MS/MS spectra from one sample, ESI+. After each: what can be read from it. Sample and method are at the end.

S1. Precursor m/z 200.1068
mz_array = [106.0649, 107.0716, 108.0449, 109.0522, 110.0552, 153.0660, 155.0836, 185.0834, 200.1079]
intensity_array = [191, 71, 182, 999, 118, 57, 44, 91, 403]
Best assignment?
Ion C13H14NO+, likely [M+H]+ of C13H13NO; structure open. Class: Benzene and substituted derivatives. Confidence 1.00. Observed at 5.6 min.
Annotated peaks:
- 106.0649: C7H8N+
- 108.0449: C6H6NO+
- 109.0522: C6H7NO+•
- 200.1079: C13H14NO+ (precursor)

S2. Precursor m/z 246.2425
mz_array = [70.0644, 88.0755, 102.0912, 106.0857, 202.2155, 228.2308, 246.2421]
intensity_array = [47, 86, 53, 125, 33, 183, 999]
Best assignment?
Composition C14H32NO2+; not identified further. Confidence 1.00. Observed at 5.0 min.
Annotated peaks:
- 70.0644: C4H8N+
- 88.0755: C4H10NO+
- 102.0912: C5H12NO+
- 106.0857: C4H12NO2+
- 202.2155: C12H28NO+
- 228.2308: C14H30NO+
- 246.2421: C14H32NO2+ (precursor)
Structure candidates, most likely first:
- 0.43 2-[decyl(2-hydroxyethyl)amino]ethanol, CCCCCCCCCCN(CCO)CCO as [M+H]+
- 0.12 Myristic acid, CCCCCCCCCCCCCC(=O)O as [M+NH4]+
- 0.45 not listed

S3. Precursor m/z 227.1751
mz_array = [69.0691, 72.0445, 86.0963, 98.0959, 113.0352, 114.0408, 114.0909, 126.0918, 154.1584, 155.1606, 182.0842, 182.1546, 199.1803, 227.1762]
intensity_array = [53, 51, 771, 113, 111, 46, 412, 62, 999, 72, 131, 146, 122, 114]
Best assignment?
Composition C12H23N2O2+; not identified further. Class: Carboxylic acids and derivatives. Confidence 1.00. Observed at 4.3 min.
Annotated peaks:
- 69.0691: C5H9+
- 72.0445: C3H6NO+
- 86.0963: C5H12N+
- 98.0959: C6H12N+
- 113.0352: C4H5N2O2+
- 114.0909: C6H12NO+
- 126.0918: C7H12NO+
- 154.1584: C10H20N+
- 199.1803: C11H23N2O+
- 227.1762: C12H23N2O2+ (precursor)

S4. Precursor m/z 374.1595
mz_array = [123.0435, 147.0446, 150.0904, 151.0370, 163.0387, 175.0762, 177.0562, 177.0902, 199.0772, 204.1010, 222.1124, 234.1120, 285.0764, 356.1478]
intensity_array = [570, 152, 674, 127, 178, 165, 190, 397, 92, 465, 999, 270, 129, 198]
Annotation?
Ion C20H24NO6+, likely [M+H]+ of C20H23NO6; structure open. Class: Flavonoids. Confidence 0.95. Observed at 3.6 min.
Annotated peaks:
- 123.0435: C7H7O2+
- 147.0446: C9H7O2+
- 150.0904: C9H12NO+
- 163.0387: C9H7O3+
- 177.0562: C13H7N+•
- 177.0902: C11H13O2+
- 204.1010: C12H14NO2+
- 222.1124: C12H16NO3+
- 234.1120: C13H16NO3+
- 285.0764: C16H13O5+
- 356.1478: C20H22NO5+
Structure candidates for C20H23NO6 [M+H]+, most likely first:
- 0.08 Oc1ccc(C2Oc3cc(O)c(C4CCCCN4)c(O)c3CC2O)cc1O (in silico)
- 0.04 Oc1ccc(C2Oc3c(c(O)cc(O)c3C3CCCCN3)CC2O)cc1O (in silico)
- 0.88 not listed

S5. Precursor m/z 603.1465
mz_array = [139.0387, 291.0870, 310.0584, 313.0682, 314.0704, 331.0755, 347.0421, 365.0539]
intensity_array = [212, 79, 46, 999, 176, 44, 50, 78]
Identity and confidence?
Composition C30H28NaO12+; not identified further. Class: Flavonoids. Confidence 0.98. Observed at 3.1 min.
Annotated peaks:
- 139.0387: C7H7O3+
- 291.0870: C15H15O6+

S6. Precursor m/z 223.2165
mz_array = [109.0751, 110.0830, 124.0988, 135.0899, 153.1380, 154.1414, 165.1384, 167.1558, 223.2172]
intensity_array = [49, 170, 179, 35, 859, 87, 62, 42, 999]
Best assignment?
Ion C14H27N2+, likely [M+H]+ of C14H26N2; structure open. Confidence 0.91. Observed at 4.9 min.
Annotated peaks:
- 109.0751: C6H9N2+
- 153.1380: C9H17N2+
- 165.1384: C10H17N2+
- 223.2172: C14H27N2+ (precursor)

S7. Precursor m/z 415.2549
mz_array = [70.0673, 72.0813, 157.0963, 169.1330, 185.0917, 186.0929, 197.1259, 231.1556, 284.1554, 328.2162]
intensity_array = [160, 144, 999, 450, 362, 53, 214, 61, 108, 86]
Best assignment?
Ion C19H35N4O6+, likely [M+H]+ of C19H34N4O6; structure open. Class: Polypeptides. Confidence 0.99. Observed at 3.3 min.
Annotated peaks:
- 72.0813: C4H10N+
- 157.0963: C7H13N2O2+
- 169.1330: C9H17N2O+
- 185.0917: C8H13N2O3+
Structure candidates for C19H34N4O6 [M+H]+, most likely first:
- 0.09 CC(C)CC(NC(=O)C(NC(=O)C1CCCN1C(=O)C(N)CO)C(C)C)C(=O)O (in silico)
- 0.04 CCC(C)C(NC(=O)C(NC(=O)C1CCCN1C(=O)C(N)CO)C(C)C)C(=O)O (in silico)
- 0.87 not listed

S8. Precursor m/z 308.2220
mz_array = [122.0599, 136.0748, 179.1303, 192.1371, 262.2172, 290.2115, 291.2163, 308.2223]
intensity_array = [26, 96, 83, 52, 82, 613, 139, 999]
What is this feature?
Ion C18H30NO3+, likely [M+H]+ of C18H29NO3; structure open. Class: Pyridines and derivatives. Confidence 1.00. Observed at 4.7 min.
Annotated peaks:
- 122.0599: C7H8NO+
- 136.0748: C8H10NO+
- 179.1303: C11H17NO+•
- 192.1371: C12H18NO+
- 262.2172: C17H28NO+
- 290.2115: C18H28NO2+
- 308.2223: C18H30NO3+ (precursor)

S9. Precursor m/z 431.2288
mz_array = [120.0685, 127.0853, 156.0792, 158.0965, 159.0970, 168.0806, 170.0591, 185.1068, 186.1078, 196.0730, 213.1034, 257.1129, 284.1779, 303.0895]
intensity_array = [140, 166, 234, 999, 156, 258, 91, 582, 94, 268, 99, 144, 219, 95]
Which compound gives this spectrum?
Ion C22H31N4O5+, likely [M+H]+ of C22H30N4O5; structure open. Confidence 0.93. Observed at 3.5 min.
Annotated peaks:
- 120.0685: C7H8N2+•
- 127.0853: C6H11N2O+
- 156.0792: C11H10N+
- 158.0965: C11H12N+
- 168.0806: C12H10N+
- 170.0591: C11H8NO+
- 185.1068: C12H13N2+
- 257.1129: C11H17N2O5+
- 284.1779: C19H24O2+•
Structure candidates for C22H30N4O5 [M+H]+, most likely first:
- 0.22 CC1NC(C(=O)NC(C(=O)NC(C(=O)O)C(C)O)C(C)C)Cc2c1[nH]c1ccccc21 (in silico)
- 0.78 not listed

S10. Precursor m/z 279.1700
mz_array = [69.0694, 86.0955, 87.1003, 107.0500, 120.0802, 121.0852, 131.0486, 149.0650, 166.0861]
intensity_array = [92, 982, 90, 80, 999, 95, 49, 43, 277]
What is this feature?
H-Leu-Phe-OH, C15H22N2O3, [M+H]+, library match (level 2). SMILES CC(C)CC(N)C(=O)NC(Cc1ccccc1)C(=O)O Stereochemistry is not determined. Compound class: Carboxylic acids and derivatives. Observed at 3.3 min.
Annotated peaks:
- 69.0694: C5H9+
- 86.0955: C5H12N+
- 120.0802: C8H10N+
- 166.0861: C9H12NO2+

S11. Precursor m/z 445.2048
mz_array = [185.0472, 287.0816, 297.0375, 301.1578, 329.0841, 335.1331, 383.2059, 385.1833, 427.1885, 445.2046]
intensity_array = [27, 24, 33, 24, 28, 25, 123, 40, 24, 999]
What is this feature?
No confident match or formula. Observed at 4.6 min.

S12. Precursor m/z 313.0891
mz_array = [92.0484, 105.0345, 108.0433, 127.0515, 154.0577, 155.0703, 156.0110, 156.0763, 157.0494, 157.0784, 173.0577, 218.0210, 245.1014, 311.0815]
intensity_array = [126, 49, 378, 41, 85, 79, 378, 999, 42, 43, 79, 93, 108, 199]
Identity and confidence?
Unknown. Observed at 4.3 min.

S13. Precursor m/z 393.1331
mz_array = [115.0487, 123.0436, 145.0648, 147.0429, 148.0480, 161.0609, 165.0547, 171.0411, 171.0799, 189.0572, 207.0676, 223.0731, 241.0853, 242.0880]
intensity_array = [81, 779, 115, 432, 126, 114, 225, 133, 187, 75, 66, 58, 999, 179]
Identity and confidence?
Ion C23H21O6+, likely [M+H]+ of C23H20O6; structure open. Class: Flavonoids. Confidence 0.98. Observed at 5.0 min.
Annotated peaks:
- 123.0436: C7H7O2+
- 145.0648: C10H9O+
- 147.0429: C9H7O2+
- 165.0547: C9H9O3+
- 171.0799: C12H11O+
- 223.0731: C15H11O2+
- 241.0853: C15H13O3+
Structure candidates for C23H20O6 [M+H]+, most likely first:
- 0.17 Oc1ccc(C2Oc3c(C=Cc4ccccc4)c(O)cc(O)c3CC2O)cc1O (in silico)
- 0.83 not listed

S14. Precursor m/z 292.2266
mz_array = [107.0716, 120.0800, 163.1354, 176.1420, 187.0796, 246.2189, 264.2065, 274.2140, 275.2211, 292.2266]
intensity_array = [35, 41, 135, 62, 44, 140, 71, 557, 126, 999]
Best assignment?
Ion C18H30NO2+, likely [M+H]+ of C18H29NO2; structure open. Confidence 0.93. Observed at 4.8 min.
Annotated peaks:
- 120.0800: C8H10N+
- 163.1354: C11H17N+•
- 176.1420: C12H18N+
- 246.2189: C17H28N+
- 264.2065: C17H28O2+•
- 274.2140: C18H28NO+
- 292.2266: C18H30NO2+ (precursor)

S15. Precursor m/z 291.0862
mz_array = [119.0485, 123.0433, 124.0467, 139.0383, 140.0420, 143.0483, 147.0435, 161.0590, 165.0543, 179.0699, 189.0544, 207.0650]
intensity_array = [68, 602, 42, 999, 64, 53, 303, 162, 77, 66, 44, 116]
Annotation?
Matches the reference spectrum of epicatechin. Formula C15H14O6, ion [M+H]+, structure C1(O)Cc2c(O)cc(O)cc2OC1c1ccc(O)c(O)c1. Could also be 3`,4,4`,5,7-Pentahydroxyflavan (Oc1cc(O)c2c(c1)OC(c1ccc(O)c(O)c1)CC2O). Belongs to Flavonoids. Observed at 3.1 min.
Annotated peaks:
- 119.0485: C8H7O+
- 123.0433: C7H7O2+
- 139.0383: C7H7O3+
- 143.0483: C10H7O+
- 147.0435: C9H7O2+
- 161.0590: C10H9O2+
- 165.0543: C9H9O3+
- 179.0699: C10H11O3+
- 189.0544: C11H9O3+
- 207.0650: C11H11O4+

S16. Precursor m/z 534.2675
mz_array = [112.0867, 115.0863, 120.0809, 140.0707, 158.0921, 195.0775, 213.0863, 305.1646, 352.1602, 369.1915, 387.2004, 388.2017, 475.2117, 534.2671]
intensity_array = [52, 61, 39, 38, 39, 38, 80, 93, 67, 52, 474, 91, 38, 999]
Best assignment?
Ion C24H36N7O7+, likely [M+H]+ of C24H35N7O7; structure open. Confidence 0.91. Observed at 3.0 min.
Annotated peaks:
- 112.0867: C5H10N3+
- 115.0863: C5H11N2O+
- 120.0809: C8H10N+
- 140.0707: C7H10NO2+
- 158.0921: C6H12N3O2+
- 305.1646: C20H21N2O+
- 352.1602: C15H22N5O5+
- 387.2004: C20H27N4O4+
- 534.2671: C24H36N7O7+ (precursor)
Structure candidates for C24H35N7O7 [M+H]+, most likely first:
- 0.17 CC(O)C(NC(=O)C1CCC(=O)N1)C(=O)NC(CCCNC(=N)N)C(=O)NC(Cc1ccccc1)C(=O)O (in silico)
- 0.83 not listed

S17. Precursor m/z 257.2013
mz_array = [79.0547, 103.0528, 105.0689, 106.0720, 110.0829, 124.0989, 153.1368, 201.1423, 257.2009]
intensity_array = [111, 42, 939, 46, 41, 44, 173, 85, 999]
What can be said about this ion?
Composition C17H25N2+; not identified further. Confidence 0.99. Observed at 4.8 min.
Annotated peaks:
- 79.0547: C6H7+
- 103.0528: C8H7+
- 105.0689: C8H9+
- 153.1368: C9H17N2+
- 257.2009: C17H25N2+ (precursor)

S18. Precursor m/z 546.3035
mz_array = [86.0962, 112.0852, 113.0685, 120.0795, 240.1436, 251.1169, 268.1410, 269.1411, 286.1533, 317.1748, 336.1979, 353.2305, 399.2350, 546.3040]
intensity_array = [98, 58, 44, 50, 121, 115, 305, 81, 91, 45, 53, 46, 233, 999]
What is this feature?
Ion C26H40N7O6+, likely [M+H]+ of C26H39N7O6; structure open. Class: Polypeptides. Confidence 0.96. Observed at 3.8 min.
Annotated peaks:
- 86.0962: C5H12N+
- 120.0795: C8H10N+
- 251.1169: C16H15N2O+
- 269.1411: C17H19NO2+•
- 286.1533: C16H20N3O2+
- 317.1748: C19H25O4+
- 336.1979: C11H26N7O5+
- 546.3040: C26H40N7O6+ (precursor)
Structure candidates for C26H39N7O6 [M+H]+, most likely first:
- 0.09 CC(C)CC(NC(=O)C(CCCNC(=N)N)NC(=O)C1CCC(=O)N1)C(=O)NC(Cc1ccccc1)C(=O)O (in silico)
- 0.08 CCC(C)C(NC(=O)C(CCCNC(=N)N)NC(=O)C1CCC(=O)N1)C(=O)NC(Cc1ccccc1)C(=O)O (in silico)
- 0.83 not listed

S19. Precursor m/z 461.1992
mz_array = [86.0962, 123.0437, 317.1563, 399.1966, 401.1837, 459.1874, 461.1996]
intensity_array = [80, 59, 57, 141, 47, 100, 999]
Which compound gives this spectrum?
No confident match or formula. Observed at 3.6 min.

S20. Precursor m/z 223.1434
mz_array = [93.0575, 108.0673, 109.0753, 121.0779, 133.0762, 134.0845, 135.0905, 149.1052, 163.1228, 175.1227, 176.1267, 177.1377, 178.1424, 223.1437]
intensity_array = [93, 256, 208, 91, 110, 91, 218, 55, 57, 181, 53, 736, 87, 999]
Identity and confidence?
Composition C12H19N2O2+; not identified further. Class: Carboxylic acids and derivatives. Confidence 1.00. Observed at 3.4 min.
Annotated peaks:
- 93.0575: C6H7N+•
- 108.0673: C6H8N2+•
- 109.0753: C6H9N2+
- 133.0762: C8H9N2+
- 135.0905: C8H11N2+
- 163.1228: C10H15N2+
- 175.1227: C11H15N2+
- 177.1377: C11H17N2+
- 223.1437: C12H19N2O2+ (precursor)

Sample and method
Source given for the study: food fermentation metagenome
Instrument: maXis
Study design: Global FoodOmics study of food samples including chocolate, tea, egg, dairy and others from a plate of fermented or ethanol-extracted foods. Runs are different food items analysed by LC-MS/MS, plus solvent blanks and standards. The design is a survey of food types rather than a treatment comparison.
This injection: food item: chocolate; method: C18 RP-UHPLC, positive mode, maXis Impact; extract: ethanol; material: complex
Study: GFOP - Food - Plate6 chocolate tea egg
MassIVE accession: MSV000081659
